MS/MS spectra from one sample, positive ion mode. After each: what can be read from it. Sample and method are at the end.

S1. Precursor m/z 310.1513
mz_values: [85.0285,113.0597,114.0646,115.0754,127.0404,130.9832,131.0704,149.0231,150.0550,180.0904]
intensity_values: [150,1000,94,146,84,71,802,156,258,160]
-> Ion formula C12H24NO8+; adduct and structure open. RT = 0.6 min.
Annotated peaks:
  85.0285 = C4H5O2+
  113.0597 = C6H9O2+ loss of C6H15NO6
  115.0754 = C6H11O2+ loss of C6H13NO6
  131.0704 = C6H11O3+ loss of C6H13NO5
  149.0231 = C8H5O3+ loss of C4H19NO5
  150.0550 = C8H8NO2+ loss of C4H16O6

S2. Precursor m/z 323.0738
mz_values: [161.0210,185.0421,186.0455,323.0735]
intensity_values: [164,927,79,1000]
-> C13H16NaO8+; most likely C13H16O8 as [M+Na]+. No structure assigned. RT = 0.7 min.
Chance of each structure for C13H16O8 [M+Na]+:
  1-(4-Hydroxybenzoyl)glucose, O=C(OC1OC(CO)C(O)C(O)C1O)c1ccc(O)cc1: 4%
  Benzoic acid + 1O, O-Hex, O=C(O)c1ccccc1OC1OC(CO)C(O)C(O)C1O: 4%
  glucosyl salicylate, O=C(OC1OC(CO)C(O)C(O)C1O)c1ccccc1O: 3%
  none of these: 89%
Annotated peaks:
  161.0210 = C7H6NaO3+ loss of C6H10O5
  185.0421 = C6H10NaO5+ loss of C7H6O3
  323.0735 = C13H16NaO8+ precursor

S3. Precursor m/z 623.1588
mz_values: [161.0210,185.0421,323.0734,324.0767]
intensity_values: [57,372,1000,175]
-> Ion formula C26H32NaO16+; adduct and structure open. Class: Organooxygen compounds. RT = 0.7 min.
Annotated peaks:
  161.0210 = C7H6NaO3+
  185.0421 = C6H10NaO5+
  323.0734 = C13H16NaO8+

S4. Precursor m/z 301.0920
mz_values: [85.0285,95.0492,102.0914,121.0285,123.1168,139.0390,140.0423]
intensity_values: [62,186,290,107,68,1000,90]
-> C13H17O8+; most likely C13H16O8 as [M+H]+. No structure assigned. Class: Organooxygen compounds. RT = 0.8 min.
Chance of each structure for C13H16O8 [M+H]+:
  Benzoic acid + 1O, O-Hex, O=C(O)c1ccc(OC2OC(CO)C(O)C(O)C2O)cc1: 10%
  1-(4-Hydroxybenzoyl)glucose, O=C(OC1OC(CO)C(O)C(O)C1O)c1ccc(O)cc1: 9%
  none of these: 81%
Annotated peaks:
  85.0285 = C4H5O2+
  95.0492 = C6H7O+
  121.0285 = C7H5O2+ loss of C6H12O6
  123.1168 = C9H15+ loss of C4H2O8
  139.0390 = C7H7O3+ loss of C6H10O5

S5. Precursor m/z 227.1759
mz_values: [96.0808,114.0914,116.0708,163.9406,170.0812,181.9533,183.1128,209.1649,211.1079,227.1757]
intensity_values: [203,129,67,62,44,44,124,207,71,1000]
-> Ion formula C12H23N2O2+; adduct and structure open. RT = 0.9 min.
Annotated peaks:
  96.0808 = C6H10N+ loss of C6H13NO2
  114.0914 = C6H12NO+ loss of C6H11NO
  116.0708 = C5H10NO2+ loss of C7H13N
  183.1128 = C9H15N2O2+ loss of C3H8
  209.1649 = C12H21N2O+ loss of H2O
  227.1757 = C12H23N2O2+ precursor

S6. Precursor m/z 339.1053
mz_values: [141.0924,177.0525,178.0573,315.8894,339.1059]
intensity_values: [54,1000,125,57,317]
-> C14H20NaO8+; most likely C14H20O8 as [M+Na]+. No structure assigned. RT = 1.1 min.
Chance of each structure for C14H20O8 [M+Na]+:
  CC(C)=C1OC(C)=C(OC2OC(CO)C(O)C(O)C2O)C1=O: 13%
  none of these: 87%
Annotated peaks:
  177.0525 = C8H10NaO3+ loss of C6H10O5
  339.1059 = C14H20NaO8+ precursor

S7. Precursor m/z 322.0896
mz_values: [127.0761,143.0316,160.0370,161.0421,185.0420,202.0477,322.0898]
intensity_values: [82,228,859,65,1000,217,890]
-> C13H17NNaO7+; most likely C13H17NO7 as [M+Na]+. No structure assigned. RT = 1.3 min.
Chance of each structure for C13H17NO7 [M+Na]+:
  anthraniloyl-O-glucose, Nc1ccccc1C(=O)OC1OC(CO)C(O)C(O)C1O: 36%
  O=C(O)c1ccccc1NC1OC(CO)C(O)C(O)C1O: 7%
  none of these: 57%
Annotated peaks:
  127.0761 = C7H11O2+ loss of C6H6NNaO5
  143.0316 = C4H8NaO4+ loss of C9H9NO3
  160.0370 = C7H7NNaO2+ loss of C6H10O5
  185.0420 = C6H10NaO5+ loss of C7H7NO2
  202.0477 = C9H9NNaO3+ loss of C4H8O4
  322.0898 = C13H17NNaO7+ precursor

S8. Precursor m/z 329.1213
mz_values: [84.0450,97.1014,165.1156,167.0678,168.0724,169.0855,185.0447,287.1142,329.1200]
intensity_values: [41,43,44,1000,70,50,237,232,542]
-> C13H22NaO8+; most likely C13H22O8 as [M+Na]+. No structure assigned. RT = 1.4 min.
Annotated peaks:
  97.1014 = C7H13+
  167.0678 = C7H12NaO3+ loss of C6H10O5
  169.0855 = C9H13O3+ loss of C4H9NaO5
  185.0447 = C8H9O5+ loss of C5H13NaO3
  287.1142 = C13H19O7+ loss of H3NaO
  329.1200 = C13H22NaO8+ precursor

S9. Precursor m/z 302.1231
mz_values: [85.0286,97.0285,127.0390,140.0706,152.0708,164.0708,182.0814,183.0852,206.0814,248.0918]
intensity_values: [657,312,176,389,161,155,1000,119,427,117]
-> C13H20NO7+; most likely C13H19NO7 as [M+H]+. No structure assigned. RT = 1.7 min.
Chance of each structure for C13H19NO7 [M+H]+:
  CCC1=C(C)C(=O)N(C2OC(CO)C(O)C(O)C2O)C1=O: 35%
  none of these: 65%
Annotated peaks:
  85.0286 = C4H5O2+
  97.0285 = C5H5O2+
  127.0390 = C6H7O3+ loss of C7H13NO4
  140.0706 = C7H10NO2+ loss of C6H10O5
  152.0708 = C8H10NO2+ loss of C5H10O5
  164.0708 = C9H10NO2+ loss of C4H10O5
  182.0814 = C9H12NO3+ loss of C4H8O4
  206.0814 = C11H12NO3+ loss of C2H8O4
  248.0918 = C13H14NO4+ loss of 3 H2O

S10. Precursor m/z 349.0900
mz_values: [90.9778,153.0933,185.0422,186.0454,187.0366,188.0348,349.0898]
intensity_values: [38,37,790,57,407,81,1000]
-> C15H18NaO8+; most likely C15H18O8 as [M+Na]+. No structure assigned. RT = 1.7 min.
Chance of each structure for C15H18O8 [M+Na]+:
  O=C(C=Cc1ccccc1O)OC1OC(CO)C(O)C(O)C1O: 8%
  O=C(O)C=Cc1ccccc1OC1OC(CO)C(O)C(O)C1O: 5%
  O=C(O)C=Cc1ccc(OC2OC(CO)C(O)C(O)C2O)cc1: 5%
  Coumaroyl Hexoside, O=C(C=Cc1ccc(O)cc1)OC1OC(CO)C(O)C(O)C1O: 5%
  none of these: 77%
Annotated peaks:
  185.0422 = C6H10NaO5+ loss of C9H8O3
  187.0366 = C9H8NaO3+ loss of C6H10O5
  349.0898 = C15H18NaO8+ precursor

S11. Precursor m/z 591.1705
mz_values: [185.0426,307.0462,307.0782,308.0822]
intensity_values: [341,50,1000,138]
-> Ion formula C26H32NaO14+; adduct and structure open. RT = 1.8 min.
Annotated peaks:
  185.0426 = C6H10NaO5+
  307.0462 = C14H11O8+
  307.0782 = C13H16NaO7+

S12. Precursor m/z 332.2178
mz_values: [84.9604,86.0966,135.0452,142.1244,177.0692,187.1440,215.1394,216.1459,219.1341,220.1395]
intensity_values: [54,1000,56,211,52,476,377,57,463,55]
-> C15H30N3O5+; most likely C15H29N3O5 as [M+H]+. No structure assigned. Class: Polypeptides. RT = 1.9 min.
Chance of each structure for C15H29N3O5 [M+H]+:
  Ile-Thr-Val, CCC(C)C(N)C(=O)NC(C(=O)NC(C(=O)O)C(C)C)C(C)O: 28%
  Leu-Thr-Val, CC(C)CC(N)C(=O)NC(C(=O)NC(C(=O)O)C(C)C)C(C)O: 18%
  none of these: 54%
Annotated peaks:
  86.0966 = C5H12N+
  177.0692 = C14H9+ loss of CH21N3O5
  187.1440 = C9H19N2O2+ loss of C6H11NO3
  215.1394 = C10H19N2O3+ loss of C5H11NO2
  219.1341 = C9H19N2O4+ loss of C6H11NO

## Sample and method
Organism or sample type: Zea mays
MS platform: Q-Exactive
Preparation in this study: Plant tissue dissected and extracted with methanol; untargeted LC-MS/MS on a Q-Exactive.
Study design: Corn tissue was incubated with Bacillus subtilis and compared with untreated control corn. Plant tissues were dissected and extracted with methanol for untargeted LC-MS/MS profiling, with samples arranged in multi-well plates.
Material: corn plant tissue
Treatment: untreated control
Extract: methanol
Data set: Corn-Bacillus Interaction V
Accession: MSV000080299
